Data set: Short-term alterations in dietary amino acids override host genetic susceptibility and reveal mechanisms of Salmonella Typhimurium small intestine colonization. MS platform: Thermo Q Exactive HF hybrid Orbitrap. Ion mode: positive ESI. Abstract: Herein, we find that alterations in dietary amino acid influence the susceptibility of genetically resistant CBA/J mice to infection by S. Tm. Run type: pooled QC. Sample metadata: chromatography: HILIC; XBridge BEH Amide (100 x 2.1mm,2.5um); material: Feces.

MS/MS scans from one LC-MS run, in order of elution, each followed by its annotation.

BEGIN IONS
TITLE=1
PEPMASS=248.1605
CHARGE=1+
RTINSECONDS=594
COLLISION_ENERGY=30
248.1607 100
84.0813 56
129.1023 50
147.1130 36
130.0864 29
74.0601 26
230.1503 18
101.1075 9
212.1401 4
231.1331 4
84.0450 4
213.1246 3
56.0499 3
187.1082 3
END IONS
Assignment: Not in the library, but it fragments like Alpha-Aspartyl-lysine (NCCCCC(NC(=O)C(N)CC(=O)O)C(=O)O) offset by -13.9793 = +H2 -O. Ion C10H22N3O4+, neutral C10H21N3O4. The formula is firmer than the structure.
Annotated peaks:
248.1607 precursor
230.1503 C10H20N3O3+ (H2O lost)
212.1401 C10H18N3O2+ (2 H2O lost)
147.1130 C6H15N2O2+ (C4H7NO2 lost)
130.0864 C6H12NO2+ (C4H10N2O2 lost)
129.1023 C6H13N2O+ (C4H9NO3 lost)
101.1075 C5H13N2+ (C5H9NO4 lost)
84.0813 C5H10N+ (C5H12N2O4 lost)
74.0601 C3H8NO+ (C7H14N2O3 lost)

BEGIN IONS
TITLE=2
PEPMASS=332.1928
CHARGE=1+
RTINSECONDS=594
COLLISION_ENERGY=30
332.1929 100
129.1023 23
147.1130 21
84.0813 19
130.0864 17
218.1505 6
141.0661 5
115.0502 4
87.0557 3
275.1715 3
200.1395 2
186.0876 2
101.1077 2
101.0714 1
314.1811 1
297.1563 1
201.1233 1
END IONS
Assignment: Likely formula C13H25N5O5 ([M+H]+, ion C13H26N5O5+).
Possible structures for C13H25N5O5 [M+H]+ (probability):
asparagylalanyllysine, CC(NC(=O)C(N)CC(N)=O)C(=O)NC(CCCCN)C(=O)O (0.24)
CC(NC(=O)CNC(=O)CN)C(=O)NC(CCCCN)C(=O)O (in silico) (0.03)
none of these (0.73)
Annotated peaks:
332.1929 precursor
297.1563 C13H21N4O4+ (H2O + NH3 lost)
275.1715 C11H23N4O4+ (C2H3NO lost)
218.1505 C9H20N3O3+ (C4H6N2O2 lost)
201.1233 C9H17N2O3+ (C4H9N3O2 lost)
200.1395 C9H18N3O2+ (C4H8N2O3 lost)
186.0876 C7H12N3O3+ (C6H14N2O2 lost)
147.1130 C6H15N2O2+ (C7H11N3O3 lost)
141.0661 C6H9N2O2+ (C7H17N3O3 lost)
130.0864 C6H12NO2+
129.1023 C6H13N2O+
115.0502 C4H7N2O2+
101.1077 C5H13N2+
101.0714 C4H9N2O+
87.0557 C3H7N2O+
84.0813 C5H10N+

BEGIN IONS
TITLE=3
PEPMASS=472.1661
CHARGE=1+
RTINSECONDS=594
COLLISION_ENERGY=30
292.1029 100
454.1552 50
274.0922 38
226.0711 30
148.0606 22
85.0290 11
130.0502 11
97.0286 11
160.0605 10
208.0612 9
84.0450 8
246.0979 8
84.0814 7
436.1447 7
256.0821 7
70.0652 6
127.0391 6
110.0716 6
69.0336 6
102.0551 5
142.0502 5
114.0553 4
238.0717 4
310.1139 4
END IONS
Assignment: Likely formula C17H29NO14 ([M+H]+, ion C17H30NO14+).
Possible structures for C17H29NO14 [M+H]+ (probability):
O=C(O)CCC(NCC1(O)OCC(O)C(OC2OC(CO)C(O)C(O)C2O)C1O)C(=O)O (0.14)
O=C(O)CCC(NCC1(O)OC(CO)C(OC2OC(CO)C(O)C(O)C2O)C1O)C(=O)O (in silico) (0.05)
none of these (0.81)
Annotated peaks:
454.1552 C17H28NO13+ (H2O lost)
436.1447 C17H26NO12+ (2 H2O lost)
310.1139 C11H20NO9+ (C6H10O5 lost)
292.1029 C11H18NO8+ (C6H12O6 lost)
274.0922 C11H16NO7+ (C6H14O7 lost)
256.0821 C11H14NO6+
246.0979 C10H16NO6+
238.0717 C11H12NO5+
226.0711 C10H12NO5+
208.0612 C10H10NO4+
160.0605 C6H10NO4+
148.0606 C5H10NO4+
142.0502 C6H8NO3+
130.0502 C5H8NO3+
127.0391 C6H7O3+
114.0553 C5H8NO2+
102.0551 C4H8NO2+
97.0286 C5H5O2+
85.0290 C4H5O2+
84.0814 C5H10N+
84.0450 C4H6NO+
70.0652 C4H8N+
69.0336 C4H5O+

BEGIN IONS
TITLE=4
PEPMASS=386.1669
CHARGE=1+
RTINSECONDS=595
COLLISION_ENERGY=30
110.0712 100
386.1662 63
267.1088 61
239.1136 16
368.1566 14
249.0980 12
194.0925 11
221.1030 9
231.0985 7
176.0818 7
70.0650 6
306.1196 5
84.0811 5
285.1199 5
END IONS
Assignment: Likely formula C15H23N5O7 ([M+H]+, ion C15H24N5O7+).
Possible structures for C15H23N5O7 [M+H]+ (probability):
CC(O)C(NC(=O)C(CCC(=O)O)NC(=O)C(N)Cc1cnc[nH]1)C(=O)O (0.48)
none of these (0.52)
Annotated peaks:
386.1662 precursor
368.1566 C15H22N5O6+ (H2O lost)
306.1196 C13H16N5O4+ (C2H8O3 lost)
285.1199 C11H17N4O5+ (C4H7NO2 lost)
267.1088 C11H15N4O4+ (C4H9NO3 lost)
231.0985 C9H15N2O5+ (C6H9N3O2 lost)
194.0925 C9H12N3O2+ (C6H12N2O5 lost)
176.0818 C9H10N3O+
110.0712 C5H8N3+
84.0811 C5H10N+
70.0650 C4H8N+

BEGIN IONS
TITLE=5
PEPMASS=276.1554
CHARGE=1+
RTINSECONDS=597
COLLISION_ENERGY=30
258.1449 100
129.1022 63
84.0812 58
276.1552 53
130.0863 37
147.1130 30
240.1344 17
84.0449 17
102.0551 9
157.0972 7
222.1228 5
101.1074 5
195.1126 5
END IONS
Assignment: Likely formula C11H21N3O5 ([M+H]+, ion C11H22N3O5+).
Possible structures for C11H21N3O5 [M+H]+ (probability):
H-Glu-Lys-OH, NCCCCC(NC(=O)C(N)CCC(=O)O)C(=O)O (0.44)
gamma-Glutamyllysine, NCCCCC(NC(=O)CCC(N)C(=O)O)C(=O)O (0.20)
lysylglutamic acid, NCCCCC(N)C(=O)NC(CCC(=O)O)C(=O)O (0.11)
none of these (0.25)
Annotated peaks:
276.1552 precursor
258.1449 C11H20N3O4+ (H2O lost)
240.1344 C11H18N3O3+ (2 H2O lost)
195.1126 C10H15N2O2+ (CH7NO3 lost)
157.0972 C7H13N2O2+ (C4H9NO3 lost)
147.1130 C6H15N2O2+ (C5H7NO3 lost)
130.0863 C6H12NO2+ (C5H10N2O3 lost)
129.1022 C6H13N2O+ (C5H9NO4 lost)
102.0551 C4H8NO2+ (C7H14N2O3 lost)
101.1074 C5H13N2+ (C6H9NO5 lost)
84.0812 C5H10N+ (C6H12N2O5 lost)
84.0449 C4H6NO+ (C7H16N2O4 lost)

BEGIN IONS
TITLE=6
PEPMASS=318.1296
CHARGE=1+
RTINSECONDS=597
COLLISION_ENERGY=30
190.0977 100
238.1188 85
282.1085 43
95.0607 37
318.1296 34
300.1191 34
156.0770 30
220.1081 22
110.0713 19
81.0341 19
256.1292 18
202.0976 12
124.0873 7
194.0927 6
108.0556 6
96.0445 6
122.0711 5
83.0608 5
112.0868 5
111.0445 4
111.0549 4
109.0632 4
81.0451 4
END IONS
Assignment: Likely formula C12H19N3O7 ([M+H]+, ion C12H20N3O7+). Likely class: Carboxylic acids and derivatives.
Possible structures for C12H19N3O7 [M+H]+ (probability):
<small>D</small>-Fructose-<small>L</small>-histidine, O=C(O)C(Cc1cnc[nH]1)NCC(=O)C(O)C(O)C(O)CO (0.20)
N-(1-Deoxy-1-fructosyl)histidine, O=C(O)C(Cc1c[nH]cn1)NCC1(O)OC(CO)C(O)C1O (0.12)
O=C(O)C(Cc1cnc[nH]1)NCC1(O)OCC(O)C(O)C1O (0.05)
none of these (0.63)
Annotated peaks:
318.1296 precursor
300.1191 C12H18N3O6+ (H2O lost)
282.1085 C12H16N3O5+ (2 H2O lost)
256.1292 C11H18N3O4+ (CH2O3 lost)
238.1188 C11H16N3O3+ (CH4O4 lost)
220.1081 C11H14N3O2+ (CH6O5 lost)
202.0976 C11H12N3O+ (CH8O6 lost)
194.0927 C9H12N3O2+ (C3H8O5 lost)
190.0977 C10H12N3O+ (C2H8O6 lost)
156.0770 C6H10N3O2+ (C6H10O5 lost)
124.0873 C6H10N3+ (C6H10O7 lost)
122.0711 C6H8N3+ (C6H12O7 lost)
112.0868 C5H10N3+
111.0549 C5H7N2O+
111.0445 C6H7O2+
110.0713 C5H8N3+
108.0556 C5H6N3+
96.0445 C5H6NO+
95.0607 C5H7N2+
83.0608 C4H7N2+
81.0451 C4H5N2+
81.0341 C5H5O+

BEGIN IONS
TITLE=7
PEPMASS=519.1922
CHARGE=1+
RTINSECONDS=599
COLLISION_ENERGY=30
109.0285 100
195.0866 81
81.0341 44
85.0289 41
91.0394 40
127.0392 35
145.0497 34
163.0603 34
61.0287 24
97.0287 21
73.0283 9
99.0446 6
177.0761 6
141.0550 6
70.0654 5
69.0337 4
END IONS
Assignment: Likely formula C19H34O16 ([M+H]+, ion C19H35O16+).
Annotated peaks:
195.0866 C7H15O6+
177.0761 C7H13O5+
163.0603 C6H11O5+
145.0497 C6H9O4+
141.0550 C7H9O3+
127.0392 C6H7O3+
109.0285 C6H5O2+
99.0446 C5H7O2+
97.0287 C5H5O2+
91.0394 C3H7O3+
85.0289 C4H5O2+
81.0341 C5H5O+
73.0283 C3H5O2+
69.0337 C4H5O+
61.0287 C2H5O2+

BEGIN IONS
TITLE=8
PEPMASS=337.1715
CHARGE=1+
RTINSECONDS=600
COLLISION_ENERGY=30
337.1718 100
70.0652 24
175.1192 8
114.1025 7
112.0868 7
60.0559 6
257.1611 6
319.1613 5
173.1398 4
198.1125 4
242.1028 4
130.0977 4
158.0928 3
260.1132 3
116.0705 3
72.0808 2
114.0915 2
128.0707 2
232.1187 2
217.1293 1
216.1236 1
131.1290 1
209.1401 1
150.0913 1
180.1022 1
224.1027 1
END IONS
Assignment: The ion is C12H25N4O7+.
Annotated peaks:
337.1718 precursor
319.1613 C12H23N4O6+ (H2O lost)
260.1132 C11H18NO6+ (CH7N3O lost)
257.1611 C11H21N4O3+ (CH4O4 lost)
242.1028 C11H16NO5+ (CH9N3O2 lost)
232.1187 C10H18NO5+ (C2H7N3O2 lost)
224.1027 C10H14N3O3+ (C2H11NO4 lost)
217.1293 C8H17N4O3+ (C4H8O4 lost)
216.1236 C10H18NO4+ (C2H7N3O3 lost)
209.1401 C10H17N4O+ (C2H8O6 lost)
198.1125 C10H16NO3+ (C2H9N3O4 lost)
180.1022 C10H14NO2+ (C2H11N3O5 lost)
175.1192 C6H15N4O2+ (C6H10O5 lost)
173.1398 C7H17N4O+ (C5H8O6 lost)
158.0928 C6H12N3O2+ (C6H13NO5 lost)
150.0913 C9H12NO+ (C3H13N3O6 lost)
131.1290 C5H15N4+
130.0977 C5H12N3O+
128.0707 C6H10NO2+
116.0705 C5H10NO2+
114.1025 C5H12N3+
112.0868 C5H10N3+
72.0808 C4H10N+
70.0652 C4H8N+

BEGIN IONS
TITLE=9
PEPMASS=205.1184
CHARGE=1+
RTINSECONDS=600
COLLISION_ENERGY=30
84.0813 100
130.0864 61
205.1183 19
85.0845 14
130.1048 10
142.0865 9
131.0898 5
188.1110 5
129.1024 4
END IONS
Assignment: Likely formula C8H16N2O4 ([M+H]+, ion C8H17N2O4+).
Possible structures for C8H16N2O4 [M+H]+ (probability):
CML - carboxymethyl lysine, NC(CCCCNCC(=O)O)C(=O)O (0.27)
none of these (0.73)
Annotated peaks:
205.1183 precursor
142.0865 C7H12NO2+ (CH5NO2 lost)
130.0864 C6H12NO2+ (C2H5NO2 lost)
129.1024 C6H13N2O+ (C2H4O3 lost)
84.0813 C5H10N+ (C3H7NO4 lost)

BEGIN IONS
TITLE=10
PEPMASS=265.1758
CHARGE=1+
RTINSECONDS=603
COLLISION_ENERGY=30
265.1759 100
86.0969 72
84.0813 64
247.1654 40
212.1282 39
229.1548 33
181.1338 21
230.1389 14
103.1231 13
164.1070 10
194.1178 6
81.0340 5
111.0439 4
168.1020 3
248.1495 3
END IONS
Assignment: Likely formula C11H24N2O5 ([M+H]+, ion C11H25N2O5+).
Possible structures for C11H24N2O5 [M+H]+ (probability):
NCCCCCNCC(=O)C(O)C(O)C(O)CO (in silico) (0.13)
NCCCCCNC(C=O)C(O)C(O)C(O)CO (in silico) (0.03)
none of these (0.84)
Annotated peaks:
265.1759 precursor
248.1495 C11H22NO5+ (NH3 lost)
247.1654 C11H23N2O4+ (H2O lost)
230.1389 C11H20NO4+ (H2O + NH3 lost)
229.1548 C11H21N2O3+ (2 H2O lost)
212.1282 C11H18NO3+ (2 H2O + NH3 lost)
194.1178 C11H16NO2+ (H9NO3 lost)
181.1338 C10H17N2O+ (CH8O4 lost)
168.1020 C9H14NO2+ (C2H11NO3 lost)
164.1070 C10H14NO+ (CH11NO4 lost)
111.0439 C6H7O2+ (C5H18N2O3 lost)
103.1231 C5H15N2+ (C6H10O5 lost)
86.0969 C5H12N+ (C6H13NO5 lost)
84.0813 C5H10N+ (C6H15NO5 lost)
81.0340 C5H5O+ (C6H20N2O4 lost)

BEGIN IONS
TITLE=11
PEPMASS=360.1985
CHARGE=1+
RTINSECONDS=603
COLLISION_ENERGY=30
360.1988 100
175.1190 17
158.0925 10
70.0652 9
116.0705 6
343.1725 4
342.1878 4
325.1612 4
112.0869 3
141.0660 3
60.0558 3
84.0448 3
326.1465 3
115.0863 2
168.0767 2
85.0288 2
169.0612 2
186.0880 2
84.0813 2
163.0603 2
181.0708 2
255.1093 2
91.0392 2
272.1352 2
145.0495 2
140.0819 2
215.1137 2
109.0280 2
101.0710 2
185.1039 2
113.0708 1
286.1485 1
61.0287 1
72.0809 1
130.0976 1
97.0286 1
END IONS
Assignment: Likely formula C13H25N7O5 ([M+H]+, ion C13H26N7O5+). Likely class: Polypeptides.
Annotated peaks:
360.1988 precursor
343.1725 C13H23N6O5+ (NH3 lost)
342.1878 C13H24N7O4+ (H2O lost)
325.1612 C13H21N6O4+ (H2O + NH3 lost)
272.1352 C10H18N5O4+ (C3H8N2O lost)
255.1093 C10H15N4O4+ (C3H11N3O lost)
215.1137 C8H15N4O3+ (C5H11N3O2 lost)
186.0880 C7H12N3O3+ (C6H14N4O2 lost)
185.1039 C7H13N4O2+ (C6H13N3O3 lost)
175.1190 C6H15N4O2+ (C7H11N3O3 lost)
169.0612 C7H9N2O3+ (C6H17N5O2 lost)
168.0767 C7H10N3O2+ (C6H16N4O3 lost)
163.0603 C6H11O5+ (C7H15N7 lost)
158.0925 C6H12N3O2+
145.0495 C6H9O4+
141.0660 C6H9N2O2+
140.0819 C6H10N3O+
130.0976 C5H12N3O+
116.0705 C5H10NO2+
115.0863 C5H11N2O+
113.0708 C5H9N2O+
112.0869 C5H10N3+
109.0280 C6H5O2+
101.0710 C4H9N2O+
97.0286 C5H5O2+
91.0392 C3H7O3+
85.0288 C4H5O2+
84.0813 C5H10N+
84.0448 C4H6NO+
72.0809 C4H10N+
70.0652 C4H8N+
61.0287 C2H5O2+

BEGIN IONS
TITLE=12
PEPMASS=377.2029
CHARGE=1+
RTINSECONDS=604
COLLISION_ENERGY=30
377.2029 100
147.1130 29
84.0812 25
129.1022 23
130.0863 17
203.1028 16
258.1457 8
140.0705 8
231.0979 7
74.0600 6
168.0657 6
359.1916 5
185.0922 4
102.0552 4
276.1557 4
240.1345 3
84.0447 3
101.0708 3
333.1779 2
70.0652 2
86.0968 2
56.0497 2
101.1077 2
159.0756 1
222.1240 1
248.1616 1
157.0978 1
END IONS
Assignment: Likely formula C15H28N4O7 ([M+H]+, ion C15H29N4O7+).
Possible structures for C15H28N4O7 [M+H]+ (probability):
TEK, CC(O)C(N)C(=O)NC(CCC(=O)O)C(=O)NC(CCCCN)C(=O)O (0.47)
none of these (0.53)
Annotated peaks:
377.2029 precursor
333.1779 C13H25N4O6+ (C2H4O lost)
276.1557 C11H22N3O5+ (C4H7NO2 lost)
258.1457 C11H20N3O4+ (C4H9NO3 lost)
248.1616 C10H22N3O4+ (C5H7NO3 lost)
240.1345 C11H18N3O3+ (C4H11NO4 lost)
231.0979 C9H15N2O5+ (C6H14N2O2 lost)
203.1028 C8H15N2O4+ (C7H14N2O3 lost)
185.0922 C8H13N2O3+ (C7H16N2O4 lost)
168.0657 C8H10NO3+
159.0756 C6H11N2O3+
157.0978 C7H13N2O2+
147.1130 C6H15N2O2+
140.0705 C7H10NO2+
130.0863 C6H12NO2+
129.1022 C6H13N2O+
102.0552 C4H8NO2+
101.1077 C5H13N2+
101.0708 C4H9N2O+
86.0968 C5H12N+
84.0812 C5H10N+
84.0447 C4H6NO+
74.0600 C3H8NO+
70.0652 C4H8N+
56.0497 C3H6N+

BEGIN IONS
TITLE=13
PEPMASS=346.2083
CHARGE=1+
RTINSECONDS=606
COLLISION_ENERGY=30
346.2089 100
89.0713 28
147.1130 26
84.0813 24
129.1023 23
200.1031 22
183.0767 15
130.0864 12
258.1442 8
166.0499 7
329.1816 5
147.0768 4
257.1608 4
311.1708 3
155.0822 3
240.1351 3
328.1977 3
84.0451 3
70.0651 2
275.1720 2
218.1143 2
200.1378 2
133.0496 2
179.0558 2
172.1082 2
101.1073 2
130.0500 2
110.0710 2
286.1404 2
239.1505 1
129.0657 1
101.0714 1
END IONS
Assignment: Likely formula C14H27N5O5 ([M+H]+, ion C14H28N5O5+).
Possible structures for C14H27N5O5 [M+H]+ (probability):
alanylglutaminyllysine, CC(N)C(=O)NC(CCC(N)=O)C(=O)NC(CCCCN)C(=O)O (0.44)
none of these (0.56)
Annotated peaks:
346.2089 precursor
329.1816 C14H25N4O5+ (NH3 lost)
328.1977 C14H26N5O4+ (H2O lost)
311.1708 C14H23N4O4+ (H2O + NH3 lost)
286.1404 C12H20N3O5+ (C2H8N2 lost)
275.1720 C11H23N4O4+ (C3H5NO lost)
258.1442 C11H20N3O4+ (C3H8N2O lost)
257.1608 C11H21N4O3+ (C3H7NO2 lost)
240.1351 C11H18N3O3+ (C3H10N2O2 lost)
239.1505 C11H19N4O2+ (C3H9NO3 lost)
218.1143 C8H16N3O4+ (C6H12N2O lost)
200.1031 C8H14N3O3+ (C6H14N2O2 lost)
183.0767 C8H11N2O3+ (C6H17N3O2 lost)
179.0558 C7H7N4O2+ (C7H21NO3 lost)
172.1082 C7H14N3O2+ (C7H14N2O3 lost)
166.0499 C8H8NO3+ (C6H20N4O2 lost)
155.0822 C7H11N2O2+ (C7H17N3O3 lost)
147.1130 C6H15N2O2+ (C8H13N3O3 lost)
147.0768 C5H11N2O3+ (C9H17N3O2 lost)
133.0496 C5H9O4+
130.0864 C6H12NO2+
130.0500 C5H8NO3+
129.1023 C6H13N2O+
129.0657 C5H9N2O2+
110.0710 C5H8N3+
101.1073 C5H13N2+
101.0714 C4H9N2O+
89.0713 C3H9N2O+
84.0813 C5H10N+
84.0451 C4H6NO+
70.0651 C4H8N+

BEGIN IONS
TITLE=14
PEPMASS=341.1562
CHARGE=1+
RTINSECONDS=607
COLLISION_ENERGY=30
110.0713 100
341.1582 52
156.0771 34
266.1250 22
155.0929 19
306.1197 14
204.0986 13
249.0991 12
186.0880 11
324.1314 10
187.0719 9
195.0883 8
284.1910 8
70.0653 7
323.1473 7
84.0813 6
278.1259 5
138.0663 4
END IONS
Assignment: Likely formula C13H20N6O5 ([M+H]+, ion C13H21N6O5+).
Possible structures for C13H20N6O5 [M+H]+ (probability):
NC(=O)CCC(NC(=O)C(N)Cc1cnc[nH]1)C(=O)NCC(=O)O (0.46)
none of these (0.54)
Annotated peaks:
341.1582 precursor
324.1314 C13H18N5O5+ (NH3 lost)
323.1473 C13H19N6O4+ (H2O lost)
306.1197 C13H16N5O4+ (H2O + NH3 lost)
278.1259 C12H16N5O3+ (CH5NO2 lost)
266.1250 C11H16N5O3+ (C2H5NO2 lost)
249.0991 C11H13N4O3+ (C2H8N2O2 lost)
204.0986 C7H14N3O4+ (C6H7N3O lost)
195.0883 C8H11N4O2+ (C5H10N2O3 lost)
186.0880 C7H12N3O3+ (C6H9N3O2 lost)
156.0771 C6H10N3O2+ (C7H11N3O3 lost)
155.0929 C6H11N4O+ (C7H10N2O4 lost)
138.0663 C6H8N3O+
110.0713 C5H8N3+
84.0813 C5H10N+
70.0653 C4H8N+

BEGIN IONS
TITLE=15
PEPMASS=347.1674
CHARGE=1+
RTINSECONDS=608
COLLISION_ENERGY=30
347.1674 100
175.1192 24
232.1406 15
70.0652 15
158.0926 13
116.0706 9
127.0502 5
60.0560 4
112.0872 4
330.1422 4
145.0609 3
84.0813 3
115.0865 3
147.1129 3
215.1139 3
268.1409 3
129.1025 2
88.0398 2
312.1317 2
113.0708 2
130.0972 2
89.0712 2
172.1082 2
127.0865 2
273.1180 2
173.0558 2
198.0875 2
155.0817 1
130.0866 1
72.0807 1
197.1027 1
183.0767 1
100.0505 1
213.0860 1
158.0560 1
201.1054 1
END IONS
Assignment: Likely formula C12H22N6O6 ([M+H]+, ion C12H23N6O6+).
Possible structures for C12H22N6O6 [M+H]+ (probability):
Asp-Gly-Arg, NC(N)=NCCCC(NC(=O)CNC(=O)C(N)CC(=O)O)C(=O)O (0.17)
none of these (0.83)
Annotated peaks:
347.1674 precursor
268.1409 C11H18N5O3+ (CH5NO3 lost)
232.1406 C8H18N5O3+ (C4H5NO3 lost)
215.1139 C8H15N4O3+ (C4H8N2O3 lost)
198.0875 C8H12N3O3+ (C4H11N3O3 lost)
183.0767 C8H11N2O3+ (C4H12N4O3 lost)
175.1192 C6H15N4O2+ (C6H8N2O4 lost)
173.0558 C6H9N2O4+ (C6H14N4O2 lost)
172.1082 C7H14N3O2+ (C5H9N3O4 lost)
158.0926 C6H12N3O2+ (C6H11N3O4 lost)
158.0560 C5H8N3O3+ (C7H15N3O3 lost)
155.0817 C7H11N2O2+ (C5H12N4O4 lost)
147.1129 C6H15N2O2+
145.0609 C5H9N2O3+
130.0972 C5H12N3O+
130.0866 C6H12NO2+
129.1025 C6H13N2O+
127.0865 C6H11N2O+
127.0502 C5H7N2O2+
116.0706 C5H10NO2+
115.0865 C5H11N2O+
113.0708 C5H9N2O+
112.0872 C5H10N3+
100.0505 C3H6N3O+
89.0712 C3H9N2O+
88.0398 C3H6NO2+
84.0813 C5H10N+
72.0807 C4H10N+
70.0652 C4H8N+

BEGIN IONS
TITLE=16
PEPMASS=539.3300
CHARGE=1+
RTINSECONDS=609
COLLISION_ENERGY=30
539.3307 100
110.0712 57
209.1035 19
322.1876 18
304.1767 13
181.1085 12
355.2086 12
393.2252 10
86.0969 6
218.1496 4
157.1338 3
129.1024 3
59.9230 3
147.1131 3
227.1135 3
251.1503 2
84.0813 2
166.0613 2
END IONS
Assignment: Likely formula C24H42N8O6 ([M+H]+, ion C24H43N8O6+).
Annotated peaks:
539.3307 precursor
393.2252 C18H29N6O4+ (C6H14N2O2 lost)
355.2086 C15H27N6O4+ (C9H16N2O2 lost)
322.1876 C15H24N5O3+
304.1767 C15H22N5O2+
251.1503 C12H19N4O2+
227.1135 C9H15N4O3+
218.1496 C9H20N3O3+
209.1035 C9H13N4O2+
181.1085 C8H13N4O+
166.0613 C7H8N3O2+
157.1338 C8H17N2O+
147.1131 C6H15N2O2+
129.1024 C6H13N2O+
110.0712 C5H8N3+
86.0969 C5H12N+
84.0813 C5H10N+

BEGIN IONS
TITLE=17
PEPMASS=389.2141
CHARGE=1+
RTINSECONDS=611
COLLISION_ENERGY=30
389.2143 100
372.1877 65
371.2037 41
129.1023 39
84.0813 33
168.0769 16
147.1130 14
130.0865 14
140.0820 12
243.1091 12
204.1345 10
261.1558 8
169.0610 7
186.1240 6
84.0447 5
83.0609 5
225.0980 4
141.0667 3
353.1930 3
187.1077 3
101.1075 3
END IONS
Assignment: Likely formula C15H28N6O6 ([M+H]+, ion C15H29N6O6+). Likely class: Polypeptides.
Possible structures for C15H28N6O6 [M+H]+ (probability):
NCCCCC(NC(=O)CNC(=O)CNC(=O)C(N)CCC(N)=O)C(=O)O (in silico) (0.20)
none of these (0.80)
Annotated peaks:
389.2143 precursor
372.1877 C15H26N5O6+ (NH3 lost)
371.2037 C15H27N6O5+ (H2O lost)
353.1930 C15H25N6O4+ (2 H2O lost)
261.1558 C10H21N4O4+ (C5H8N2O2 lost)
243.1091 C9H15N4O4+ (C6H14N2O2 lost)
225.0980 C9H13N4O3+ (C6H16N2O3 lost)
204.1345 C8H18N3O3+ (C7H11N3O3 lost)
187.1077 C8H15N2O3+
186.1240 C8H16N3O2+
169.0610 C7H9N2O3+
168.0769 C7H10N3O2+
147.1130 C6H15N2O2+
141.0667 C6H9N2O2+
140.0820 C6H10N3O+
130.0865 C6H12NO2+
129.1023 C6H13N2O+
101.1075 C5H13N2+
84.0813 C5H10N+
84.0447 C4H6NO+
83.0609 C4H7N2+

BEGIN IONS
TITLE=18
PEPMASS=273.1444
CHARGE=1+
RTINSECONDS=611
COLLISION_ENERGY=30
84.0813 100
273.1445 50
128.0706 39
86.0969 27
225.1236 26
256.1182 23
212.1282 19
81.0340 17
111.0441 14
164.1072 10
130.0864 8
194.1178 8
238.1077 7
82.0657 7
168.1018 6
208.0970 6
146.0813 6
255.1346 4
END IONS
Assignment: The ion is C12H21N2O5+.
Annotated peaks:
273.1445 precursor
256.1182 C12H18NO5+ (NH3 lost)
255.1346 C12H19N2O4+ (H2O lost)
238.1077 C12H16NO4+ (H2O + NH3 lost)
225.1236 C11H17N2O3+ (CH4O2 lost)
212.1282 C11H18NO3+ (CH3NO2 lost)
208.0970 C11H14NO3+ (CH7NO2 lost)
194.1178 C11H16NO2+ (CH5NO3 lost)
168.1018 C9H14NO2+ (C3H7NO3 lost)
164.1072 C10H14NO+ (C2H7NO4 lost)
146.0813 C6H12NO3+ (C6H9NO2 lost)
130.0864 C6H12NO2+ (C6H9NO3 lost)
128.0706 C6H10NO2+ (C6H11NO3 lost)
111.0441 C6H7O2+ (C6H14N2O3 lost)
86.0969 C5H12N+ (C7H9NO5 lost)
84.0813 C5H10N+ (C7H11NO5 lost)
82.0657 C5H8N+ (C7H13NO5 lost)
81.0340 C5H5O+ (C7H16N2O4 lost)
